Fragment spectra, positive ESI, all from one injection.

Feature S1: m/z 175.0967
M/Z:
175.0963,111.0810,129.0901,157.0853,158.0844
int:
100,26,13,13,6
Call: Likely formula C8H14O4 ([M+H]+, ion C8H15O4+). Eluted at 159 s.
Structure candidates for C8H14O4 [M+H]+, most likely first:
Suberic acid, O=C(O)CCCCCCC(=O)O (0.24)
something else (0.76)
Assigned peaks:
m/z 175.0963 C8H15O4+ (precursor)
m/z 157.0853 C8H13O3+ loss of H2O
m/z 129.0901 C7H13O2+ loss of CH2O2
m/z 111.0810 C7H11O+ loss of CH2O2 + H2O

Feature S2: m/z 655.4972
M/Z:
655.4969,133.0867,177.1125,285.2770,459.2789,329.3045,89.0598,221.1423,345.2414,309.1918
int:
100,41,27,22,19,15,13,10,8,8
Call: Likely formula C34H70O11 ([M+H]+, ion C34H71O11+). Likely class: Organooxygen compounds. Eluted at 439 s.
Structure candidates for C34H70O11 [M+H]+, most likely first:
CCCCCCCCCCCCCCOCCOCCOCCOCCOCCOCCOCCOCCOCCOCCO (0.47)
something else (0.53)
Assigned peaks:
m/z 655.4969 C34H71O11+ (precursor)
m/z 459.2789 C20H43O11+
m/z 345.2414 C22H33O3+
m/z 329.3045 C20H41O3+
m/z 309.1918 C14H29O7+
m/z 285.2770 C18H37O2+
m/z 177.1125 C8H17O4+
m/z 133.0867 C6H13O3+
m/z 89.0598 C4H9O2+

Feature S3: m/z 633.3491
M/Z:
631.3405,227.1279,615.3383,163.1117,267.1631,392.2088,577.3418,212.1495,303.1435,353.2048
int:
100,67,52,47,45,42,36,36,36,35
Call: Ion C36H44F3N6O+; neutral C36H43F3N6O, RDBE 17; structure open. Eluted at 302 s.
Assigned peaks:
m/z 615.3383 C36H42F3N6+ loss of H2O
m/z 392.2088 C20H25F3N5+
m/z 227.1279 C13H15N4+

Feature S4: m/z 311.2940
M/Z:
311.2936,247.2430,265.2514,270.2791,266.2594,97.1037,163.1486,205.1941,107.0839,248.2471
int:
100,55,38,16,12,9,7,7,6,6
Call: Likely formula C20H38O2 ([M+H]+, ion C20H39O2+). Likely class: Fatty Acyls. Eluted at 461 s.
Assigned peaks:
m/z 311.2936 C20H39O2+ (precursor)
m/z 265.2514 C18H33O+ loss of C2H6O
m/z 247.2430 C18H31+ loss of C2H8O2
m/z 163.1486 C12H19+

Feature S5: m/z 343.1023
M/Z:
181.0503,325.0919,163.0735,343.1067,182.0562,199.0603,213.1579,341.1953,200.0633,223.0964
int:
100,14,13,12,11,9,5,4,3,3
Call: Ion formula C15H19O9+; adduct and structure open. Eluted at 170 s.
Assigned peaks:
m/z 343.1067 C15H19O9+ (precursor)
m/z 325.0919 C15H17O8+ loss of H2O
m/z 199.0603 C9H11O5+
m/z 181.0503 C9H9O4+

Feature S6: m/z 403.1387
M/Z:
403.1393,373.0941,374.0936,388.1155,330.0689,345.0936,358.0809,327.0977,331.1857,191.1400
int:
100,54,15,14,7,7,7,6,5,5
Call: Likely formula C21H22O8 ([M+H]+, ion C21H23O8+). Likely class: Flavonoids. Eluted at 283 s.
Structure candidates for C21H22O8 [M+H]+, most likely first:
Nobiletin, COc1ccc(-c2cc(=O)c3c(OC)c(OC)c(OC)c(OC)c3o2)cc1OC (0.10)
Hexamethylquercetagetin, COc1ccc(-c2oc3cc(OC)c(OC)c(OC)c3c(=O)c2OC)cc1OC (0.05)
COc1ccc(OC)c(-c2cc(=O)c3c(OC)c(OC)c(OC)c(OC)c3o2)c1 (0.05)
something else (0.80)
Assigned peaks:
m/z 403.1393 C21H23O8+ (precursor)
m/z 373.0941 C19H17O8+ loss of C2H6

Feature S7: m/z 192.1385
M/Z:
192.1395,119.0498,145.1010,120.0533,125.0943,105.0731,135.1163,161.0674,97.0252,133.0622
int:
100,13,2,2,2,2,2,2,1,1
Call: Ion formula C12H18NO+; adduct and structure open. Eluted at 254 s.
Assigned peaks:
m/z 192.1395 C12H18NO+ (precursor)
m/z 145.1010 C11H13+ loss of CH5NO
m/z 135.1163 C10H15+ loss of C2H3NO
m/z 119.0498 C8H7O+ loss of C4H11N

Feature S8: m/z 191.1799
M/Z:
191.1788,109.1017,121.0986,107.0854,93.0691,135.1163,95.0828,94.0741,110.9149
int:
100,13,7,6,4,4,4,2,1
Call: Ion formula C14H23+; adduct and structure open. Possibly formed in the source. Eluted at 395 s.
Assigned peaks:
m/z 191.1788 C14H23+ (precursor)
m/z 135.1163 C10H15+ loss of C4H8
m/z 109.1017 C8H13+ loss of C6H10
m/z 107.0854 C8H11+ loss of C6H12
m/z 93.0691 C7H9+ loss of C7H14

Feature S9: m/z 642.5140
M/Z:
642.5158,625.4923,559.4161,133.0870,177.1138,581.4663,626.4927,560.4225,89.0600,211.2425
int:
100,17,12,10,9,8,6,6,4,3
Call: Likely formula C33H68O10 ([M+NH4]+, ion C33H72NO10+). Likely class: Organooxygen compounds. Eluted at 460 s.
Structure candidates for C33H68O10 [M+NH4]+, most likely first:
CCCCCCCCCCCCCCCOCCOCCOCCOCCOCCOCCOCCOCCOCCO (0.20)
something else (0.80)
Assigned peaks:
m/z 642.5158 C33H72NO10+ (precursor)
m/z 625.4923 C33H69O10+ loss of NH3
m/z 581.4663 C31H65O9+ loss of C2H7NO
m/z 211.2425 C15H31+
m/z 177.1138 C8H17O4+
m/z 133.0870 C6H13O3+
m/z 89.0600 C4H9O2+

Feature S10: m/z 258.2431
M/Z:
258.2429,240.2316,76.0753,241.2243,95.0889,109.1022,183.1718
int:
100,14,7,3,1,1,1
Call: Likely formula C15H31NO2 ([M+H]+, ion C15H32NO2+). Likely class: Fatty Acyls. Eluted at 333 s.
Structure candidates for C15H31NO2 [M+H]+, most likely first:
Lauric isopropanolamide, CCCCCCCCCCCC(=O)NCC(C)O (0.14)
N-(3-hydroxypropyl)dodecanamide, CCCCCCCCCCCC(=O)NCCCO (0.03)
something else (0.83)
Assigned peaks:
m/z 258.2429 C15H32NO2+ (precursor)
m/z 240.2316 C15H30NO+ loss of H2O
m/z 109.1022 C8H13+
m/z 76.0753 C3H10NO+

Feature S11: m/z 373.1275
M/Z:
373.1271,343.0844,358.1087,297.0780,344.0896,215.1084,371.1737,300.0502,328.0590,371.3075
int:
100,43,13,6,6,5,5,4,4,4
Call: Likely formula C20H20O7 ([M+H]+, ion C20H21O7+). Likely class: Flavonoids. Eluted at 301 s.
Structure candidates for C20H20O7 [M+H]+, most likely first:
Tangeritin, COc1ccc(-c2cc(=O)c3c(OC)c(OC)c(OC)c(OC)c3o2)cc1 (0.25)
Auranetin, COc1ccc(-c2oc3c(OC)c(OC)c(OC)cc3c(=O)c2OC)cc1 (0.03)
something else (0.72)
Assigned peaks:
m/z 373.1271 C20H21O7+ (precursor)
m/z 343.0844 C18H15O7+ loss of C2H6
m/z 297.0780 C17H13O5+ loss of C3H8O2
m/z 215.1084 C14H15O2+

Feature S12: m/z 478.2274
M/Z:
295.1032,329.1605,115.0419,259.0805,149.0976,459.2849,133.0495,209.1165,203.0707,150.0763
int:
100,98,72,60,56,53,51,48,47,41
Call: Ion formula C21H36NO11+; adduct and structure open. Eluted at 148 s.
Assigned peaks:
m/z 329.1605 C16H25O7+
m/z 295.1032 C11H19O9+
m/z 259.0805 C11H15O7+
m/z 209.1165 C12H17O3+
m/z 203.0707 C12H11O3+
m/z 150.0763 C5H12NO4+
m/z 149.0976 C10H13O+
m/z 133.0495 C5H9O4+

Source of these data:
Sample origin: Homo sapiens
MS platform: maXis
Preparation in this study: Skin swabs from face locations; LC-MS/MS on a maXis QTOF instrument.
Material: facial skin swab
Time: day 1, 0 hours after first use
Treatment: Colgate facial cleanser
Project: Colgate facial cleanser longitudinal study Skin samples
Keywords: Facial cleanser, skin, temporal
